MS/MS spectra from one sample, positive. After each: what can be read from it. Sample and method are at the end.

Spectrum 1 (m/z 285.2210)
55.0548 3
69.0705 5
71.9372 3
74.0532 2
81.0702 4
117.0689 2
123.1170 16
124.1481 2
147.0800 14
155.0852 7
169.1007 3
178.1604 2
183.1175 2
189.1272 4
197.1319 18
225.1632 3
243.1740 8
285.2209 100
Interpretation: Ion C20H29O+, likely [M+H]+ of C20H28O; structure open. Likely class: Prenol lipids. Confidence 0.75. Retention 7.9 min.
Peak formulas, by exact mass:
- 285.2209 precursor
- 243.1740 C17H23O+
- 225.1632 C17H21+
- 197.1319 C15H17+
- 189.1272 C13H17O+
- 183.1175 C14H15+
- 169.1007 C13H13+
- 155.0852 C12H11+
- 147.0800 C10H11O+
- 123.1170 C9H15+
- 81.0702 C6H9+
- 69.0705 C5H9+
- 55.0548 C4H7+
Chance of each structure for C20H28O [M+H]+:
- 7-Dehydroabietanone, CC(C)c1ccc2c(c1)C(=O)CC1C(C)(C)CCCC21C, p=0.39
- none of these, p=0.61

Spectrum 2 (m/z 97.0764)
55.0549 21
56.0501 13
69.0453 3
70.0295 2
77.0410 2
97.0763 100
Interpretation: Ion formula C5H9N2+; adduct and structure open. Confidence 0.93. Retention 7.9 min.
Peak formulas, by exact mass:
- 97.0763 precursor
- 69.0453 C3H5N2+
- 56.0501 C3H6N+
- 55.0549 C4H7+

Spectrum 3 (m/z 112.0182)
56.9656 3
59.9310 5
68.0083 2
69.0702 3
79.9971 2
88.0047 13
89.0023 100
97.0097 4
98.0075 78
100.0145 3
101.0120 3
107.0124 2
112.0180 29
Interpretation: Unknown. Retention 8.0 min.

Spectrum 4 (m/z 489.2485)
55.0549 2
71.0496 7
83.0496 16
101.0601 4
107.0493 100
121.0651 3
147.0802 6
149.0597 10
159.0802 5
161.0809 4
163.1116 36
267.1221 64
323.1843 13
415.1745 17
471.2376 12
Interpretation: Ion C27H37O8+, likely [M+H]+ of C27H36O8; structure open. Confidence 0.96. Retention 8.0 min.
Peak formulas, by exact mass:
- 471.2376 C27H35O7+
- 415.1745 C23H27O7+
- 323.1843 C18H27O5+
- 267.1221 C14H19O5+
- 163.1116 C11H15O+
- 159.0802 C11H11O+
- 149.0597 C9H9O2+
- 147.0802 C10H11O+
- 107.0493 C7H7O+
- 101.0601 C5H9O2+
- 83.0496 C5H7O+
- 71.0496 C4H7O+
Chance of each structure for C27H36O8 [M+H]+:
- CC(C)(C)c1cc(CCC(=O)OCC(CO)(CO)COC(=O)CCc2ccc(O)cc2)ccc1O (in silico), p=0.19
- none of these, p=0.81

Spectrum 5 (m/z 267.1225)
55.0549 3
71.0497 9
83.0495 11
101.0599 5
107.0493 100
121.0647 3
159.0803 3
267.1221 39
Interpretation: Ion formula C14H19O5+; adduct and structure open. Confidence 0.99. Retention 8.0 min.
Peak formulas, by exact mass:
- 267.1221 precursor
- 107.0493 C7H7O+
- 101.0599 C5H9O2+
- 83.0495 C5H7O+
- 71.0497 C4H7O+

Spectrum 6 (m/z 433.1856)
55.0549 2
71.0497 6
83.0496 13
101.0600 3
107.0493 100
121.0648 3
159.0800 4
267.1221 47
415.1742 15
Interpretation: Ion formula C23H29O8+; adduct and structure open. Confidence 0.99. Retention 8.0 min.
Peak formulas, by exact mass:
- 415.1742 C23H27O7+
- 267.1221 C14H19O5+
- 159.0800 C11H11O+
- 107.0493 C7H7O+
- 83.0496 C5H7O+
- 71.0497 C4H7O+

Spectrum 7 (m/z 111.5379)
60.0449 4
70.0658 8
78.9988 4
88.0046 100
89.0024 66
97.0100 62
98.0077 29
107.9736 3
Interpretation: Not annotated. Retention 8.2 min.

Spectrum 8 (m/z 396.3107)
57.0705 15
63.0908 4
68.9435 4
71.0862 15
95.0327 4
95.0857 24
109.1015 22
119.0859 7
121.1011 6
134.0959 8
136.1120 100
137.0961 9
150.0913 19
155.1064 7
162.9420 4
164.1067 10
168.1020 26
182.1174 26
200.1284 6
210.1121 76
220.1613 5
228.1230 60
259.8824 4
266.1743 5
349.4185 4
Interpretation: Ion formula C23H42NO4+; adduct and structure open. Confidence 0.97. Retention 8.2 min.
Peak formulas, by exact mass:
- 266.1743 C15H24NO3+
- 228.1230 C11H18NO4+
- 210.1121 C11H16NO3+
- 200.1284 C10H18NO3+
- 182.1174 C10H16NO2+
- 168.1020 C9H14NO2+
- 164.1067 C10H14NO+
- 155.1064 C9H15O2+
- 150.0913 C9H12NO+
- 137.0961 C9H13O+
- 136.1120 C9H14N+
- 134.0959 C9H12N+
- 121.1011 C9H13+
- 119.0859 C9H11+
- 109.1015 C8H13+
- 95.0857 C7H11+
- 71.0862 C5H11+
- 57.0705 C4H9+

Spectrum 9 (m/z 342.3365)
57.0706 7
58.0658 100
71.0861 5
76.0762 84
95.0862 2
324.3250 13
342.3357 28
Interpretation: Ion C21H44NO2+, likely [M+H]+ of C21H43NO2; structure open. Confidence 0.99. Retention 8.3 min.
Peak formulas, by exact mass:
- 342.3357 precursor
- 324.3250 C21H42NO+
- 76.0762 C3H10NO+
- 71.0861 C5H11+
- 58.0658 C3H8N+
- 57.0706 C4H9+
Chance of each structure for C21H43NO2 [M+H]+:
- N-(2-hydroxypropyl)octadecanamide, CCCCCCCCCCCCCCCCCC(=O)NCC(C)O, p=0.48
- none of these, p=0.52

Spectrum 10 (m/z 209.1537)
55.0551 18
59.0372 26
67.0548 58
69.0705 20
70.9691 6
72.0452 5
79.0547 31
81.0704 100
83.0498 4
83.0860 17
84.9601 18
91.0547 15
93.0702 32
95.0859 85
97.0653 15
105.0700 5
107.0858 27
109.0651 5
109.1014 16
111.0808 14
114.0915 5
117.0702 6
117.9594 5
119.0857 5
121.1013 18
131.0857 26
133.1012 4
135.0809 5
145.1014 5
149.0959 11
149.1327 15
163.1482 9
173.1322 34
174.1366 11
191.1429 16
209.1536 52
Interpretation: Ion formula C13H21O2+; adduct and structure open. Confidence 1.00. Retention 8.3 min.
Peak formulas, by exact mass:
- 209.1536 precursor
- 191.1429 C13H19O+
- 173.1322 C13H17+
- 163.1482 C12H19+
- 149.1327 C11H17+
- 149.0959 C10H13O+
- 145.1014 C11H13+
- 135.0809 C9H11O+
- 133.1012 C10H13+
- 131.0857 C10H11+
- 121.1013 C9H13+
- 119.0857 C9H11+
- 111.0808 C7H11O+
- 109.1014 C8H13+
- 109.0651 C7H9O+
- 107.0858 C8H11+
- 105.0700 C8H9+
- 97.0653 C6H9O+
- 95.0859 C7H11+
- 93.0702 C7H9+
- 91.0547 C7H7+
- 83.0860 C6H11+
- 83.0498 C5H7O+
- 81.0704 C6H9+
- 79.0547 C6H7+
- 69.0705 C5H9+
- 67.0548 C5H7+
- 55.0551 C4H7+

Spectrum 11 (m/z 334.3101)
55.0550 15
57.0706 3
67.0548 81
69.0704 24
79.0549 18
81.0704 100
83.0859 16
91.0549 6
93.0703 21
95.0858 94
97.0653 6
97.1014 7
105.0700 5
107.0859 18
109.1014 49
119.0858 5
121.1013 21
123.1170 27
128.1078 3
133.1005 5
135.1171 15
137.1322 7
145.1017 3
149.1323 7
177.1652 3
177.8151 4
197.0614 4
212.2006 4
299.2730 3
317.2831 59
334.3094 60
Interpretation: Ion formula C22H40NO+; adduct and structure open. Likely class: Fatty Acyls. Confidence 1.00. Retention 8.3 min.
Peak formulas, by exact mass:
- 334.3094 precursor
- 317.2831 C22H37O+
- 149.1323 C11H17+
- 137.1322 C10H17+
- 135.1171 C10H15+
- 133.1005 C10H13+
- 123.1170 C9H15+
- 121.1013 C9H13+
- 119.0858 C9H11+
- 109.1014 C8H13+
- 107.0859 C8H11+
- 105.0700 C8H9+
- 97.1014 C7H13+
- 97.0653 C6H9O+
- 95.0858 C7H11+
- 93.0703 C7H9+
- 91.0549 C7H7+
- 83.0859 C6H11+
- 81.0704 C6H9+
- 79.0549 C6H7+
- 69.0704 C5H9+
- 67.0548 C5H7+
- 55.0550 C4H7+

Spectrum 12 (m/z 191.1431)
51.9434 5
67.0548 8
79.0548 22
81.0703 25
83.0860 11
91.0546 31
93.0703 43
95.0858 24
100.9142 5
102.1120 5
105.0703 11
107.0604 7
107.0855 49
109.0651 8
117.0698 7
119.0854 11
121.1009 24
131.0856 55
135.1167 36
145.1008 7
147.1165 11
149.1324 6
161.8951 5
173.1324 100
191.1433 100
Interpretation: Ion formula C13H19O+; adduct and structure open. Confidence 1.00. Retention 8.3 min.
Peak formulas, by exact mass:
- 191.1433 precursor
- 173.1324 C13H17+
- 149.1324 C11H17+
- 147.1165 C11H15+
- 145.1008 C11H13+
- 135.1167 C10H15+
- 131.0856 C10H11+
- 121.1009 C9H13+
- 119.0854 C9H11+
- 117.0698 C9H9+
- 109.0651 C7H9O+
- 107.0855 C8H11+
- 105.0703 C8H9+
- 95.0858 C7H11+
- 93.0703 C7H9+
- 91.0546 C7H7+
- 83.0860 C6H11+
- 81.0703 C6H9+
- 79.0548 C6H7+
- 67.0548 C5H7+

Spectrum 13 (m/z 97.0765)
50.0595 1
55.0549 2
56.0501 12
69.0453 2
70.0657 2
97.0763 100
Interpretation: Ion formula C5H9N2+; adduct and structure open. Confidence 1.00. Retention 8.3 min.
Peak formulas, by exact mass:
- 97.0763 precursor
- 70.0657 C4H8N+
- 69.0453 C3H5N2+
- 56.0501 C3H6N+
- 55.0549 C4H7+

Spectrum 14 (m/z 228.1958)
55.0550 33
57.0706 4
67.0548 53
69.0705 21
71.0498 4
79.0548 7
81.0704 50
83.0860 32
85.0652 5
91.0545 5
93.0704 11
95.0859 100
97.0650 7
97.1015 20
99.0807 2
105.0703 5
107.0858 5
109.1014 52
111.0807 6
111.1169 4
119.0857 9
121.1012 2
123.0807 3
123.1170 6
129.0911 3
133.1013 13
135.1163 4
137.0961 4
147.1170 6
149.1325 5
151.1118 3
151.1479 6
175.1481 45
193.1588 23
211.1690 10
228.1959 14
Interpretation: Ion formula C13H26NO2+; adduct and structure open. Confidence 1.00. Retention 8.4 min.
Peak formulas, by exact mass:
- 228.1959 precursor
- 211.1690 C13H23O2+
- 193.1588 C13H21O+
- 175.1481 C13H19+
- 151.1479 C11H19+
- 149.1325 C11H17+
- 147.1170 C11H15+
- 135.1163 C10H15+
- 133.1013 C10H13+
- 123.1170 C9H15+
- 119.0857 C9H11+
- 111.0807 C7H11O+
- 109.1014 C8H13+
- 107.0858 C8H11+
- 105.0703 C8H9+
- 97.1015 C7H13+
- 97.0650 C6H9O+
- 95.0859 C7H11+
- 93.0704 C7H9+
- 91.0545 C7H7+
- 85.0652 C5H9O+
- 83.0860 C6H11+
- 81.0704 C6H9+
- 79.0548 C6H7+
- 71.0498 C4H7O+
- 69.0705 C5H9+
- 67.0548 C5H7+
- 55.0550 C4H7+

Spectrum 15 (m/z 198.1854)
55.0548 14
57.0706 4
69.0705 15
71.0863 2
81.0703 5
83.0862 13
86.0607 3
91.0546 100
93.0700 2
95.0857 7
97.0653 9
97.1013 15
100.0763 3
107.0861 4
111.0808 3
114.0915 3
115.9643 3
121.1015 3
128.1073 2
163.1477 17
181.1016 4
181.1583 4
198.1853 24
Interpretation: Ion formula C12H24NO+; adduct and structure open. Likely class: Fatty Acyls. Confidence 1.00. Retention 8.4 min.
Peak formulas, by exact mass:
- 198.1853 precursor
- 181.1583 C12H21O+
- 163.1477 C12H19+
- 107.0861 C8H11+
- 97.1013 C7H13+
- 97.0653 C6H9O+
- 95.0857 C7H11+
- 91.0546 C7H7+
- 83.0862 C6H11+
- 81.0703 C6H9+
- 69.0705 C5H9+
- 57.0706 C4H9+
- 55.0548 C4H7+
Chance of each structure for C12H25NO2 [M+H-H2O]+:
- 3-hydroxydodecanamide, CCCCCCCCCC(O)CC(N)=O, p=0.07
- CCCCCCC(O)CCCCC(N)=O (in silico), p=0.03
- none of these, p=0.90

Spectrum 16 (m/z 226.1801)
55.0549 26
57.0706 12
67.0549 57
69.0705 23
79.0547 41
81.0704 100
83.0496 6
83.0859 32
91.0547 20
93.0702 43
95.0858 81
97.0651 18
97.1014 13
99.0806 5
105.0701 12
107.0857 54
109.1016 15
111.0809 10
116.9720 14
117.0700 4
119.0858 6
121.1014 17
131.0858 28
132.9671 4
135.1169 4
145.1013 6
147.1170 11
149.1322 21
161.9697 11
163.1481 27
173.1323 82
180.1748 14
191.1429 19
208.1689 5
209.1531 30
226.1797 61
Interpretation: Ion formula C13H24NO2+; adduct and structure open. Confidence 1.00. Retention 8.4 min.
Peak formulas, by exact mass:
- 226.1797 precursor
- 209.1531 C13H21O2+
- 208.1689 C13H22NO+
- 191.1429 C13H19O+
- 180.1748 C12H22N+
- 173.1323 C13H17+
- 163.1481 C12H19+
- 149.1322 C11H17+
- 147.1170 C11H15+
- 145.1013 C11H13+
- 135.1169 C10H15+
- 131.0858 C10H11+
- 121.1014 C9H13+
- 119.0858 C9H11+
- 111.0809 C7H11O+
- 109.1016 C8H13+
- 107.0857 C8H11+
- 105.0701 C8H9+
- 99.0806 C6H11O+
- 97.1014 C7H13+
- 97.0651 C6H9O+
- 95.0858 C7H11+
- 93.0702 C7H9+
- 91.0547 C7H7+
- 83.0859 C6H11+
- 83.0496 C5H7O+
- 81.0704 C6H9+
- 79.0547 C6H7+
- 69.0705 C5H9+
- 67.0549 C5H7+
- 57.0706 C4H9+
- 55.0549 C4H7+

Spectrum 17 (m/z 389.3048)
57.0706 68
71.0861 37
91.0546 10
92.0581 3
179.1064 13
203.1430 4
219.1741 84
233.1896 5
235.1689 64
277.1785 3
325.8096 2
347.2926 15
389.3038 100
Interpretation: Ion formula C25H41O3+; adduct and structure open. Confidence 0.98. Retention 8.4 min.
Peak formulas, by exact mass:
- 389.3038 precursor
- 277.1785 C17H25O3+
- 235.1689 C15H23O2+
- 233.1896 C16H25O+
- 219.1741 C15H23O+
- 203.1430 C14H19O+
- 179.1064 C11H15O2+
- 91.0546 C7H7+
- 71.0861 C5H11+
- 57.0706 C4H9+

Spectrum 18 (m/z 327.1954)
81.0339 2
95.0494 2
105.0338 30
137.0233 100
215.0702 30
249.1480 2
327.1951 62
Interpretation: C21H26O3, seen as [M+H]+. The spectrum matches Octabenzone, CCCCCCCCOc1ccc(C(=O)c2ccccc2)c(O)c1 (MSI level 2). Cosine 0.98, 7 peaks. Retention 8.6 min.
Peak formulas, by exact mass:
- 327.1951 precursor
- 249.1480 C15H21O3+
- 215.0702 C13H11O3+
- 137.0233 C7H5O3+
- 105.0338 C7H5O+ benzoyl
- 95.0494 C6H7O+
- 81.0339 C5H5O+

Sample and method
Instrument: Q Exactive Plus
Material: backyard soil
State: OK
Method: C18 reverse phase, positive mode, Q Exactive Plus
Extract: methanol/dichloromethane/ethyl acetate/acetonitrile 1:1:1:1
Setting: city: Oklahoma City
Dataset: Universtiy of Oklahoma USA soils 2019
